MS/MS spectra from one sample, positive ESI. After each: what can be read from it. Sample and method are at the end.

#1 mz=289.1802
	(289.1804 100) = C18H25O3+ (precursor)
	(159.0807 30) = C11H11O+
	(271.1699 18) = C18H23O2+ (H2O lost)
	(109.0649 14) = C7H9O+
	(95.0858 11) = C7H11+
	(81.0702 10) = C6H9+
	(135.0807 10) = C9H11O+
	(83.0858 10) = C6H11+
	(57.0340 9)
	(119.0860 9) = C9H11+
	(107.0857 9) = C8H11+
	(97.1014 9) = C7H13+
	(67.0547 9) = C5H7+
	(69.0704 8) = C5H9+
	(217.1955 8)
	(109.1014 8) = C8H13+
	(121.1014 8)
	(57.0705 7)
	(233.1547 7)
	(215.1437 6)
	(253.1597 6) = C18H21O+ (2 H2O lost)
	(133.1012 6)
Annotation: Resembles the [M+H-2H2O]+ spectrum of FA 18:2;O3 (m/z 293.2111); the precursor differs by -H4. That gives C18H25O3+. The formula is firmer than the structure. Observed at 586 s.

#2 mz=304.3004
	(304.3002 100) = C21H38N+ (precursor)
	(91.0544 41) = C7H7+
	(212.2376 21) = C14H30N+ (C7H8 lost)
	(58.0657 12) = C3H8N+
	(251.2011 1)
	(263.1626 1)
	(95.0854 1)
Annotation: Composition C21H38N+; not identified further. Class: Benzene and substituted derivatives. Observed at 586 s.

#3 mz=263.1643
	(263.1642 100) = C16H23O3+ (precursor)
	(171.1172 38) = C13H15+ (C3H8O3 lost)
	(203.1433 35) = C14H19O+ (C2H4O2 lost)
	(231.1383 30) = C15H19O2+ (CH4O lost)
	(81.0701 18) = C6H9+
	(121.1015 17)
	(95.0856 17) = C7H11+
	(83.0495 17) = C5H7O+
	(135.0807 15) = C9H11O+
	(245.1535 13) = C16H21O2+ (H2O lost)
	(176.1194 13) = C12H16O+•
	(135.1170 12)
	(245.2269 12)
	(93.0701 11) = C7H9+
	(107.0856 10) = C8H11+
	(109.1013 9) = C8H13+
	(145.1012 9) = C11H13+
	(201.1273 8) = C14H17O+ (C2H6O2 lost)
	(67.0547 8) = C5H7+
	(133.1013 8)
	(119.0855 8) = C9H11+
	(69.0340 7) = C4H5O+
Annotation: Composition C16H23O3+; not identified further. Observed at 587 s.
Ranked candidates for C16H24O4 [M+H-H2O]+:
  CC1CCCC=CC2CC(O)CC2C(O)C=CC(=O)O1: 0.10
  something else: 0.90

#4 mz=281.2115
	(249.1851 100)
	(121.1013 86)
	(281.2115 69) = C17H29O3+ (precursor)
	(95.0857 62) = C7H11+
	(81.0701 58) = C6H9+
	(83.0858 57) = C6H11+
	(97.1013 51) = C7H13+
	(69.0703 50) = C5H9+
	(133.1012 44)
	(151.1121 44) = C10H15O+
	(67.0547 39) = C5H7+
	(93.0700 38) = C7H9+
	(137.0964 38) = C9H13O+
	(135.1170 38)
	(107.0857 38) = C8H11+
	(119.0859 34) = C9H11+
	(109.1013 31) = C8H13+
	(55.0548 27) = C4H7+
	(263.2362 26)
	(263.2011 26) = C17H27O2+ (H2O lost)
	(231.1744 25)
	(147.1168 21) = C11H15+
Annotation: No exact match. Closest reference: FA 18:2;O ([M+H-H2O]+ 279.2319), shifted by +1.9793 (+O -CH2). That gives C17H29O3+. The link is tentative. Observed at 587 s.

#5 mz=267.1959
	(267.1958 100) = C16H27O3+ (precursor)
	(239.2009 53)
	(95.0858 34) = C7H11+
	(81.0702 27) = C6H9+
	(109.1013 25) = C8H13+
	(249.1856 22) = C16H25O2+ (H2O lost)
	(57.0341 18) = C3H5O+
	(93.0702 17) = C7H9+
	(107.0856 15) = C8H11+
	(121.1014 15)
	(85.0651 15) = C5H9O+
	(203.1800 15)
	(83.0859 14) = C6H11+
	(67.0547 13) = C5H7+
	(137.0964 13) = C9H13O+
	(133.1016 12)
	(57.0705 11) = C4H9+
	(147.1171 10) = C11H15+
	(79.0545 10) = C6H7+
	(135.1167 9)
	(69.0703 8) = C5H9+
	(137.0598 8)
Annotation: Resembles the [M+H]+ spectrum of FA 18:3;O (m/z 295.2268); the precursor differs by -C2H4. Likely C16H26O3, observed as [M+H]+. The scaffold is a hypothesis. Observed at 589 s.

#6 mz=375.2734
	(279.2323 100) = C18H31O2+ (C2H8O4 lost)
	(297.2427 67) = C18H33O3+ (C2H6O3 lost)
	(81.0701 44) = C6H9+
	(95.0857 44) = C7H11+
	(261.2217 34) = C18H29O+
	(109.1012 24) = C8H13+
	(321.2427 22) = C20H33O3+ (3 H2O lost)
	(67.0546 18) = C5H7+
	(121.1014 18)
	(135.1168 17)
	(123.1171 17) = C9H15+
	(243.2108 15) = C18H27+
	(93.0701 12) = C7H9+
	(69.0703 12) = C5H9+
	(161.1328 12) = C12H17+
	(107.0860 11) = C8H11+
	(147.1167 11) = C11H15+
	(83.0856 11) = C6H11+
	(145.1018 10) = C11H13+
	(159.1172 9) = C12H15+
	(173.1318 9) = C13H17+
	(303.2321 9) = C20H31O2+ (H8O4 lost)
Annotation: C20H39O6+; most likely C20H38O6 as [M+H]+. No structure assigned. Observed at 589 s.

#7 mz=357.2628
	(279.2319 100) = C18H31O2+ (C2H6O3 lost)
	(297.2429 87) = C18H33O3+ (C2H4O2 lost)
	(95.0857 37) = C7H11+
	(81.0701 32) = C6H9+
	(261.2214 30) = C18H29O+ (C2H8O4 lost)
	(109.1013 20) = C8H13+
	(67.0547 19) = C5H7+
	(121.1013 18)
	(135.1169 17)
	(123.1170 13) = C9H15+
	(147.1170 12) = C11H15+
	(107.0855 12) = C8H11+
	(243.2116 11) = C18H27+
	(93.0700 11) = C7H9+
	(133.1013 10)
	(69.0703 10) = C5H9+
	(83.0859 9) = C6H11+
	(321.2414 9)
	(97.1014 9) = C7H13+
	(131.0857 8) = C10H11+
	(173.1330 8) = C13H17+
	(145.1007 8) = C11H13+
Annotation: Composition C20H37O5+; not identified further. Observed at 589 s.

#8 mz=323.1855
	(149.0599 100) = C9H9O2+
	(305.1755 27) = C18H25O4+ (H2O lost)
	(173.1177 19) = C9H17O3+
	(125.0962 18) = C8H13O+
	(123.0807 17) = C8H11O+
	(155.1068 17) = C9H15O2+
	(135.0804 16) = C9H11O+
	(97.1013 15) = C7H13+
	(109.1012 14) = C8H13+
	(287.1645 13) = C18H23O3+ (2 H2O lost)
	(323.1847 11) = C18H27O5+ (precursor)
	(67.0546 9) = C5H7+
	(189.1122 7) = C9H17O4+
	(119.0857 7) = C9H11+
	(109.0648 6) = C7H9O+
	(93.0700 6) = C7H9+
	(55.0548 6) = C4H7+
	(95.0855 5) = C7H11+
	(137.0961 5) = C9H13O+
	(277.1805 5) = C17H25O3+ (CH2O2 lost)
	(81.0701 4) = C6H9+
	(91.0544 4)
Annotation: Composition C18H27O5+; not identified further. Observed at 595 s.

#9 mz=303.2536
	(235.2060 100) = C16H27O+ (CH8O3 lost)
	(217.1953 96) = C16H25+ (CH10O4 lost)
	(95.0857 81) = C7H11+
	(97.1013 76) = C7H13+
	(83.0858 67) = C6H11+
	(69.0703 67) = C5H9+
	(81.0702 65) = C6H9+
	(135.1170 61)
	(121.1013 55)
	(253.2164 48)
	(109.1013 40) = C8H13+
	(285.2431 35) = C17H33O3+ (H2O lost)
	(133.1012 33)
	(161.1326 32) = C12H17+
	(111.1170 31) = C8H15+
	(67.0547 30) = C5H7+
	(55.0548 28) = C4H7+
	(147.1169 25) = C11H15+
	(107.0857 24) = C8H11+
	(57.0705 24) = C4H9+
	(123.1169 23) = C9H15+
	(119.0856 22) = C9H11+
Annotation: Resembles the [M+H]+ spectrum of Nephrosteranic acid (CCCCCCCCCCCC1OC(=O)C(C)C1C(=O)O, m/z 299.2217); the precursor differs by +H4. So [M+H]+ of C17H34O4. Treat the relationship as a lead only. Observed at 598 s.

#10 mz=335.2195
	(335.2196 100) = C18H32NaO4+ (precursor)
	(137.0599 39) = C8H9O2+
	(245.1515 4) = C14H22NaO2+ (C4H10O2 lost)
	(113.0214 4) = C3H6NaO3+
	(317.2102 4) = C18H30NaO3+ (H2O lost)
	(170.1539 2)
	(95.0856 2) = C7H11+
	(81.0703 2) = C6H9+
	(123.1171 1)
	(121.1012 1)
	(194.0316 1)
	(168.8803 1)
	(185.0949 1)
	(85.0651 1)
Annotation: C18H32NaO4+; most likely C18H32O4 as [M+Na]+. No structure assigned. This ion alone may not settle the call. Observed at 598 s.

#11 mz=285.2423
	(95.0856 100) = C7H11+
	(69.0703 98) = C5H9+
	(97.1013 97) = C7H13+
	(81.0701 91) = C6H9+
	(83.0858 82) = C6H11+
	(121.1013 81)
	(135.1170 77)
	(217.1954 77) = C16H25+ (CH8O3 lost)
	(147.1170 55) = C11H15+
	(109.1013 53) = C8H13+
	(55.0548 51) = C4H7+
	(235.2063 50) = C16H27O+ (CH6O2 lost)
	(67.0547 46) = C5H7+
	(161.1327 43)
	(111.1168 38) = C8H15+
	(133.1013 38)
	(119.0857 33) = C9H11+
	(93.0699 32) = C7H9+
	(123.1168 30) = C9H15+
	(107.0859 28) = C8H11+
	(139.1116 27) = C9H15O+
	(267.1970 25)
Annotation: Composition C17H33O3+; not identified further. Class: Fatty Acyls. Possibly an in-source product of scan 9. Observed at 599 s.

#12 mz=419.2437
	(71.0860 100) = C5H11+
	(355.2271 59) = C23H31O3+ (CH2O2 + H2O lost)
	(149.0236 57) = C8H5O3+
	(85.1014 55) = C6H13+
	(57.0704 37) = C4H9+
	(327.2329 32) = C22H31O2+ (C2H4O4 lost)
	(373.2386 25) = C23H33O4+ (CH2O2 lost)
	(401.2326 23) = C24H33O5+ (H2O lost)
	(121.1016 13)
	(309.2219 11) = C22H29O+
	(419.2419 9) = C24H35O6+ (precursor)
	(281.2272 9) = C21H29+
	(337.2163 7) = C23H29O2+ (CH6O4 lost)
	(135.1171 7)
	(147.1171 5) = C11H15+
	(93.0695 5) = C7H9+
	(107.0860 5) = C8H11+
	(161.1331 5) = C12H17+
	(95.0854 5) = C7H11+
	(173.1333 5) = C13H17+
	(119.0862 5) = C9H11+
	(133.1012 5)
Annotation: Composition C24H35O6+; not identified further. Observed at 609 s.

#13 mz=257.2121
	(203.1798 100) = C15H23+ (3 H2O lost)
	(221.1904 74) = C15H25O+ (2 H2O lost)
	(69.0703 67) = C5H9+
	(97.1013 64) = C7H13+
	(95.0856 52) = C7H11+
	(83.0858 51) = C6H11+
	(81.0702 49) = C6H9+
	(121.1014 44)
	(147.1171 43)
	(133.1013 43)
	(109.1013 39) = C8H13+
	(111.1170 28) = C8H15+
	(123.1169 28) = C9H15+
	(67.0547 27) = C5H7+
	(55.0547 25) = C4H7+
	(119.0858 24) = C9H11+
	(145.1013 23)
	(107.0855 21) = C8H11+
	(161.1329 21) = C12H17+ (C3H12O3 lost)
	(137.1324 19) = C10H17+
	(93.0700 19) = C7H9+
	(137.0960 16) = C9H13O+
Annotation: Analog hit: 16-hydroxypalmitic acid | O=C(O)CCCCCCCCCCCCCCCO | [M+H]+ | delta -16.0313 | -CH4. So [M+H]+ of C15H28O3. Treat the relationship as a lead only. Observed at 612 s.

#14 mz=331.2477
	(295.2272 100) = C18H31O3+ (2 H2O lost)
	(235.2060 62) = C16H27O+ (C2H8O4 lost)
	(121.1014 55)
	(135.1170 52)
	(95.0856 51) = C7H11+
	(81.0701 41) = C6H9+
	(217.1954 38) = C16H25+
	(253.2167 35) = C16H29O2+ (C2H6O3 lost)
	(109.1015 33) = C8H13+
	(97.1014 29) = C7H13+
	(67.0546 27) = C5H7+
	(69.0703 23) = C5H9+
	(83.0858 23) = C6H11+
	(107.0857 20) = C8H11+
	(133.1015 19)
	(277.2165 19) = C18H29O2+ (3 H2O lost)
	(93.0700 18) = C7H9+
	(147.1169 15) = C11H15+
	(161.1325 15) = C12H17+
	(139.1122 12) = C9H15O+
	(119.0855 12) = C9H11+
	(123.1170 12) = C9H15+
Annotation: C18H35O5+; most likely C18H34O5 as [M+H]+. No structure assigned. Observed at 614 s.

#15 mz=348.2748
	(295.2271 100) = C18H31O3+ (2 H2O + NH3 lost)
	(235.2059 21) = C16H27O+
	(121.1013 21)
	(135.1169 21)
	(217.1953 15) = C16H25+
	(253.2166 15) = C16H29O2+ (C2H9NO3 lost)
	(95.0856 15) = C7H11+
	(81.0702 13) = C6H9+
	(109.1013 12) = C8H13+
	(277.2166 9) = C18H29O2+ (H9NO3 lost)
	(83.0857 8) = C6H11+
	(313.2375 8) = C18H33O4+ (H2O + NH3 lost)
	(97.1014 8) = C7H13+
	(123.1169 7) = C9H15+
	(67.0547 7) = C5H7+
	(147.1170 5) = C11H15+
	(107.0857 5) = C8H11+
	(69.0703 5) = C5H9+
	(161.1328 5) = C12H17+
	(93.0701 5) = C7H9+
	(133.1013 5)
	(139.1120 5) = C9H15O+
Annotation: C18H38NO5+; most likely C18H34O5 as [M+NH4]+. No structure assigned. Observed at 618 s.

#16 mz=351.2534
	(259.2061 100) = C18H27O+ (C3H8O3 lost)
	(147.1167 74) = C11H15+
	(81.0702 71) = C6H9+
	(351.2537 69) = C21H35O4+ (precursor)
	(95.0856 64) = C7H11+
	(135.1171 63)
	(93.0700 58) = C7H9+
	(161.1329 47) = C12H17+
	(133.1014 47)
	(105.0700 43) = C8H9+
	(121.1015 40)
	(149.1329 38) = C11H17+
	(67.0547 34) = C5H7+
	(107.0856 31) = C8H11+
	(91.0543 29) = C7H7+
	(241.1965 29)
	(109.1013 28) = C8H13+
	(119.0856 27) = C9H11+
	(333.2055 25)
	(79.0545 25) = C6H7+
	(69.0705 24) = C5H9+
	(279.2334 23)
Annotation: Composition C21H35O4+; not identified further. Observed at 627 s.

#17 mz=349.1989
	(349.1982 100) = C18H30NaO5+ (precursor)
	(275.2016 50) = C18H27O2+ (H3NaO3 lost)
	(111.0805 38) = C7H11O+
	(109.1015 35) = C8H13+
	(93.0701 28) = C7H9+
	(95.0856 26) = C7H11+
	(133.1012 22)
	(107.0859 21) = C8H11+
	(147.1169 20) = C11H15+
	(67.0546 19) = C5H7+
	(119.0858 19) = C9H11+
	(155.1068 19) = C9H15O2+
	(81.0701 19) = C6H9+
	(137.0599 17) = C8H9O2+
	(83.0857 16) = C6H11+
	(55.0548 16) = C4H7+
	(105.0699 15) = C8H9+
	(137.0963 15) = C9H13O+
	(173.1177 14) = C9H17O3+
	(79.0545 13) = C6H7+
	(91.0542 13) = C7H7+
	(149.0962 12) = C10H13O+
Annotation: Composition C18H30NaO5+; not identified further. This ion alone may not settle the call. Observed at 642 s.

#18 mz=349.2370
	(349.2355 100) = C21H33O4+ (precursor)
	(109.1014 11) = C8H13+
	(95.0858 8) = C7H11+
	(137.0598 7) = C8H9O2+
	(275.2022 7)
	(119.0857 6) = C9H11+
	(121.1011 6)
	(67.0546 6) = C5H7+
	(81.0700 6) = C6H9+
	(79.0544 6) = C6H7+
	(173.1173 6)
	(155.1066 5)
	(93.0699 5) = C7H9+
	(107.0854 5) = C8H11+
	(111.0806 5) = C7H11O+
	(55.0548 4) = C4H7+
	(83.0857 4) = C6H11+
	(133.1010 3)
	(147.1170 3) = C11H15+
	(277.2177 3)
	(151.1119 3) = C10H15O+
	(137.0963 3) = C9H13O+
Annotation: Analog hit: FA 18:3;O2 | [M+H-H2O]+ | delta +56.0262 | +C3H4O. That gives C21H33O4+. The link is tentative. Observed at 643 s.

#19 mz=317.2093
	(317.2094 100) = C18H30NaO3+ (precursor)
	(95.0855 17) = C7H11+
	(81.0701 13) = C6H9+
	(69.0703 11) = C5H9+
	(83.0857 10) = C6H11+
	(97.1012 10) = C7H13+
	(109.1014 9) = C8H13+
	(71.0858 8) = C5H11+
	(57.0704 8) = C4H9+
	(123.1169 8) = C9H15+
	(299.2008 7)
	(133.1010 6)
	(147.1172 6) = C11H15+
	(111.1169 5) = C8H15+
	(263.2365 5)
	(271.2043 5) = C17H28NaO+ (CH2O2 lost)
	(245.2264 5)
	(119.0859 4) = C9H11+
	(107.0853 4) = C8H11+
	(67.0547 4) = C5H7+
	(55.0549 3) = C4H7+
	(93.0700 3) = C7H9+
Annotation: Composition C18H30NaO3+; not identified further. This ion alone may not settle the call. Observed at 645 s.

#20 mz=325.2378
	(81.0702 100) = C6H9+
	(95.0856 70) = C7H11+
	(307.2263 60) = C19H31O3+ (H2O lost)
	(275.2005 57)
	(67.0547 54) = C5H7+
	(133.1014 52)
	(87.0806 51) = C5H11O+
	(111.0441 49) = C6H7O2+
	(109.1014 46) = C8H13+
	(57.0705 39) = C4H9+
	(121.1014 39)
	(293.2123 35)
	(109.0649 34) = C7H9O+
	(151.1118 34) = C10H15O+
	(83.0860 32) = C6H11+
	(93.0700 31) = C7H9+
	(55.0548 30) = C4H7+
	(107.0861 29) = C8H11+
	(135.1168 29)
	(69.0703 28) = C5H9+
	(187.1329 27)
	(85.0652 26) = C5H9O+
Annotation: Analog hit: FA 18:3;O | [M+H]+ | delta +30.0106 | +CH2O. That gives C19H32O4 ([M+H]+). The formula is firmer than the structure. Observed at 651 s.

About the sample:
Instrument: Q Exactive
Material: Pickles
Extract: methanol-water 1:1
Method: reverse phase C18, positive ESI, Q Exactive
Project: Burger ingredients common human diet
Tags: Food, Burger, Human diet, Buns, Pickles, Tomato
